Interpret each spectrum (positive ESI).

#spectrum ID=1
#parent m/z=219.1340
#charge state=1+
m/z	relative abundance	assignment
128.0705	100	C6H10NO2+ (loss of C3H9NO2)
219.1338	59	precursor
84.0808	25	C5H10N+
174.0760	24	C7H12NO4+ (loss of C2H7N)
173.1283	18	C8H17N2O2+ (loss of CH2O2)
82.0652	8	C5H8N+
156.0654	8	C7H10NO3+ (loss of C2H9NO)
191.0510	7
174.1120	5	C8H16NO3+ (loss of CH3NO)
196.0119	5
114.0548	4
173.0405	3
202.1073	3
162.0247	3
144.0141	3
86.0966	2
85.0284	2
110.0599	2
//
C9H19N2O4+; most likely C9H18N2O4 as [M+H]+. No structure assigned. Likely class: Carboxylic acids and derivatives. (p = 0.99). It comes off at 20 s.
Candidates for C9H18N2O4 [M+H]+, with the chance of each: 20% CN(C)C(CCCC(N)C(=O)O)C(=O)O (in silico); 7% 2-amino-6-(ethylamino)heptanedioic acid, CCNC(CCCC(N)C(=O)O)C(=O)O; 5% 2,6-diamino-7-ethoxy-7-oxoheptanoic acid, CCOC(=O)C(N)CCCC(N)C(=O)O; 68% not listed

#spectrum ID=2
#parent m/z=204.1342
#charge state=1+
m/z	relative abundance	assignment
204.1343	100	precursor
158.1287	34	C7H16N3O+ (loss of CH2O2)
148.0966	26	C6H14NO3+ (loss of C2H4N2)
85.0284	23	C4H5O2+
134.0810	18	C5H12NO3+ (loss of C3H6N2)
144.1381	7
145.0494	6
85.0648	5	C5H9O+
117.0545	4	C5H9O3+ (loss of C3H9N3)
102.0912	3	C5H12NO+
127.0388	3
99.0803	2	C6H11O+
173.0918	2	C7H13N2O3+ (loss of CH5N)
113.0596	2	C6H9O2+ (loss of C2H9N3O)
145.0858	2	C7H13O3+ (loss of CH5N3)
99.0439	2	C5H7O2+
88.0757	2	C4H10NO+
148.9432	2
//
C8H18N3O3+; most likely C8H17N3O3 as [M+H]+. No structure assigned. (p = 0.90). It comes off at 22 s.

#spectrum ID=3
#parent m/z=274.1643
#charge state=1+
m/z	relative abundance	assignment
274.1645	100	precursor
85.0285	72	C4H5O2+
113.0596	41	C6H9O2+
100.0756	18	C5H10NO+
215.0914	17	C10H15O5+ (loss of C3H9N)
144.0655	10	C6H10NO3+
131.0703	10	C6H11O3+
114.0912	6	C6H12NO+
144.1018	6	C7H14NO2+
215.0528	6
102.0549	5	C4H8NO2+
85.0648	5	C5H9O+
215.1388	4
183.0762	4
232.9266	4
86.0965	3	C5H12N+
143.0275	3
95.0493	3	C6H7O+
//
acylcarnitine; CAR 6:1;O; C13H23NO5; [M+H]+. It comes off at 30 s.

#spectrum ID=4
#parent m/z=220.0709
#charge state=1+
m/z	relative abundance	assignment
160.9974	100	C3H7NaO4P+ (loss of C3H9N)
220.0709	25	precursor
86.0965	21	C5H12N+
129.0740	4
128.0707	2
156.1021	2
85.0284	2
84.0808	1
174.1313	1
144.1023	1
179.0075	1
85.0843	1
175.0793	1
174.1140	1
//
Ion formula C6H16NNaO4P+; adduct and structure open. (p = 0.97). It comes off at 25 s.

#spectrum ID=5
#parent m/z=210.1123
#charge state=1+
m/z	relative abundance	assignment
210.1122	100	precursor
80.0496	30	C5H6N+
164.1068	19	C10H14NO+ (loss of CH2O2)
85.0648	17	C5H9O+
150.0912	8	C9H12NO+ (loss of C2H4O2)
98.0963	5	C6H12N+
121.0884	5	C8H11N+•
87.0441	3	C4H7O2+
148.0684	3
120.0735	3
88.0473	3
119.0702	2	C5H11O3+ (loss of C6H5N)
116.0422	2
89.0597	2
147.0650	2
90.0629	2
115.0389	1	C5H7O3+ (loss of C6H9N)
83.0128	1	C4H3O2+
//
Ion formula C11H16NO3+; adduct and structure open. (p = 0.99). It comes off at 21 s.

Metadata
Organism: Tunicata
Instrument: 6545 Q-TOF LC/MS
Preparation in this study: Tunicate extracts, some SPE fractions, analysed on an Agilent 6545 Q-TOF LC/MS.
Study design: Tunicates (mainly Didemnum and Lissoclinum) were collected in 2018 and extracted for LC-MS/MS natural product profiling. The runs are specimen extracts, fractions and blanks.
This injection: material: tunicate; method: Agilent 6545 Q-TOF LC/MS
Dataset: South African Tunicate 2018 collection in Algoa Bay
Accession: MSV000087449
